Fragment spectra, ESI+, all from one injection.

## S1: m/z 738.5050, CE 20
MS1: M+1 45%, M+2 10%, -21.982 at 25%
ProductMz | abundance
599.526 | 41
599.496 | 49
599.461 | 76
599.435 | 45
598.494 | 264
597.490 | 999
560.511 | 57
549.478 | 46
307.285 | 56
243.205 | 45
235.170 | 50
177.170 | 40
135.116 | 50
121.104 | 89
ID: Fragments: 235.170 C15H23O2+, 135.116 C10H15+. Level 3: PE 36:5 | C41H72NO8P | [M+H]+. Only the total of carbons and double bonds is known. Elutes at 3.9 min.

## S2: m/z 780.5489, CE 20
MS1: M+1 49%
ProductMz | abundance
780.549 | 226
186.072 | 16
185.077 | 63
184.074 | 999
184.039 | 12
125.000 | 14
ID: Lipid: PC 36:5 (C44H78NO8P, [M+H]+). Only the total of carbons and double bonds is known. Elutes at 3.9 min.

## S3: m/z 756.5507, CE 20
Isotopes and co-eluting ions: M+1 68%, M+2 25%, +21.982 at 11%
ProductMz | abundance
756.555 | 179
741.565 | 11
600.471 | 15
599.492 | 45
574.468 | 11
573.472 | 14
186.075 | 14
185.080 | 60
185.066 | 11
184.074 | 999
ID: Fragments are those of a phosphatidylcholine. Mass fits PC 34:3, C42H78NO8P, as [M+H]+. Only the total of carbons and double bonds is known. Elutes at 3.9 min.

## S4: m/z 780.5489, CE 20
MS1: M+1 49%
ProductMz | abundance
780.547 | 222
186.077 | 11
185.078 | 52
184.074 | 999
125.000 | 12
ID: Ion C44H79NO8P+, likely [M+H]+ of C44H78NO8P; structure open. Elutes at 3.9 min.

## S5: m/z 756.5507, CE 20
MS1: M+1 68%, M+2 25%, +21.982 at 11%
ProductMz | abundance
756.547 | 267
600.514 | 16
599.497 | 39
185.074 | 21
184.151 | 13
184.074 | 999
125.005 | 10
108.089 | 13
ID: Level 3: PC 34:3 | C42H78NO8P | [M+H]+. Sum composition; the individual chains are not resolved. Elutes at 3.9 min.

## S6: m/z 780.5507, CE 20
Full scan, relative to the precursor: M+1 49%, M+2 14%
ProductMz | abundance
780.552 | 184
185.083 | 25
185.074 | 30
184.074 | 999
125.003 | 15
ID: Ion C44H79NO8P+, likely [M+H]+ of C44H78NO8P; structure open. Elutes at 3.9 min.

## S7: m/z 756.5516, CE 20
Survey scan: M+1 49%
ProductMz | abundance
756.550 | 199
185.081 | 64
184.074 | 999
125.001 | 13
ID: Ion C42H79NO8P+, likely [M+H]+ of C42H78NO8P; structure open. Class: Glycerophospholipids. Elutes at 3.9 min.

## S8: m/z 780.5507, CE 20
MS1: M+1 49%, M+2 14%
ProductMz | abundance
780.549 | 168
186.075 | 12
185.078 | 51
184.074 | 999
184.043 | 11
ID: Ion C44H79NO8P+, likely [M+H]+ of C44H78NO8P; structure open. Class: Glycerophospholipids. Elutes at 3.9 min.

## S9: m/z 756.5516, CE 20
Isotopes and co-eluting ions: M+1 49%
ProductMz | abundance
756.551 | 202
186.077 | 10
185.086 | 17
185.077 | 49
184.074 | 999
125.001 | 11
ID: Fragments are those of a phosphatidylcholine. Mass fits PC 34:3, C42H78NO8P, as [M+H]+. Only the total of carbons and double bonds is known. Elutes at 3.9 min.

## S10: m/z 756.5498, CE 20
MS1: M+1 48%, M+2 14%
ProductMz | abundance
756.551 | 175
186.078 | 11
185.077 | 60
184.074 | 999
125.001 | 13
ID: Ion C42H79NO8P+, likely [M+H]+ of C42H78NO8P; structure open. Class: Glycerophospholipids. Elutes at 3.9 min.

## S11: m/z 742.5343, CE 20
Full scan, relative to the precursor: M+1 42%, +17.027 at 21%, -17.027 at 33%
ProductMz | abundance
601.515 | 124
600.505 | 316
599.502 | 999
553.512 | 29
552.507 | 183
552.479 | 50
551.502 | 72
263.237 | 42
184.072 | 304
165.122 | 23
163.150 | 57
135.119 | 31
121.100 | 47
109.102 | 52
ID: Fragment formulas: 599.502 C39H67O4+, 551.502 C35H67O4+, 184.072 C5H15NO4P+, 163.150 C12H19+. Composition C41H77NO8P+; not identified further. Elutes at 4.0 min.

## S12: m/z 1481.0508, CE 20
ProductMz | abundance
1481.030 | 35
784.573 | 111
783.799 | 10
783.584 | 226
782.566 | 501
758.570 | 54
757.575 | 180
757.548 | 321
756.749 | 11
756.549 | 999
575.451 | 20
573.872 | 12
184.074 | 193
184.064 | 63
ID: Unknown. Elutes at 4.0 min.

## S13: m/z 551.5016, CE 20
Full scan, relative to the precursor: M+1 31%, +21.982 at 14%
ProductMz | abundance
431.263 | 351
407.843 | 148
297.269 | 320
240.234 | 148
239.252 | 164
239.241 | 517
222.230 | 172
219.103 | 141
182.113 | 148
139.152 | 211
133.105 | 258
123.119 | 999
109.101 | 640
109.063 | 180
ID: Unknown. Elutes at 4.0 min.

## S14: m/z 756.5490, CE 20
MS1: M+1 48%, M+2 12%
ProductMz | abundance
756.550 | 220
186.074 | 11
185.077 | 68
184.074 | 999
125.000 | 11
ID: Ion C42H79NO8P+, likely [M+H]+ of C42H78NO8P; structure open. Class: Glycerophospholipids. Elutes at 4.0 min.

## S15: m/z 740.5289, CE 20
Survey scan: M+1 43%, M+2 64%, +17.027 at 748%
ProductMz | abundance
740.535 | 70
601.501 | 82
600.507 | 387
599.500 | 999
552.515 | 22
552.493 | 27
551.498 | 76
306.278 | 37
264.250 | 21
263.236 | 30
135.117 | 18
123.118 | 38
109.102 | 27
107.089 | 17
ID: Composition C41H75NO8P+; not identified further. Class: Glycerophospholipids. Elutes at 4.0 min.

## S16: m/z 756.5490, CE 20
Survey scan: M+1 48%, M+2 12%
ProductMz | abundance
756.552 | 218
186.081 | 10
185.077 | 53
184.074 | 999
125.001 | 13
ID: Ion C42H79NO8P+, likely [M+H]+ of C42H78NO8P; structure open. Class: Glycerophospholipids. Elutes at 4.0 min.

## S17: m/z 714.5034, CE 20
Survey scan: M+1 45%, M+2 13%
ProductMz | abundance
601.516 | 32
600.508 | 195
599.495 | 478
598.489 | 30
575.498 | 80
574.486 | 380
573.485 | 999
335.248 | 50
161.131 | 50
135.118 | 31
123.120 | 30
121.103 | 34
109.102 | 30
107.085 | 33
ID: phosphatidylethanolamine; PE 34:3; C39H72NO8P; [M+H]+. Only the total of carbons and double bonds is known. Elutes at 4.0 min.

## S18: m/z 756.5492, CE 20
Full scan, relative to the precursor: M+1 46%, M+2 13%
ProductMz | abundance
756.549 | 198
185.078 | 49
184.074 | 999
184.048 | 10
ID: Ion C42H79NO8P+, likely [M+H]+ of C42H78NO8P; structure open. Class: Glycerophospholipids. Elutes at 4.0 min.

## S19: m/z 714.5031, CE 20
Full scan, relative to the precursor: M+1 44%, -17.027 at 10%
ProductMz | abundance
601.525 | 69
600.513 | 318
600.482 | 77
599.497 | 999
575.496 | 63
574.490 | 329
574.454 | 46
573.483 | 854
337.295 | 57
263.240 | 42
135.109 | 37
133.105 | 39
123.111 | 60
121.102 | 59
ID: Assigned ions: 600.513 C35H71NO4P+, 574.454 C32H65NO5P+, 121.102 C9H13+. Level 3: PE 34:3 | C39H72NO8P | [M+H]+. Sum composition; the individual chains are not resolved. Elutes at 4.0 min.

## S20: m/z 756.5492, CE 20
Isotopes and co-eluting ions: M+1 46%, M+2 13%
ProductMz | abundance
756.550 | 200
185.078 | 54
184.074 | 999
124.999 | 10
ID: Ion C42H79NO8P+, likely [M+H]+ of C42H78NO8P; structure open. Class: Glycerophospholipids. Elutes at 4.0 min.

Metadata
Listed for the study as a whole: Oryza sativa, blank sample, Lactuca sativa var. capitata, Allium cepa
MS platform: Waters Xevo G2 Q-Tof
Run details: tissue: fruit; organism: Lindera praecox
Study: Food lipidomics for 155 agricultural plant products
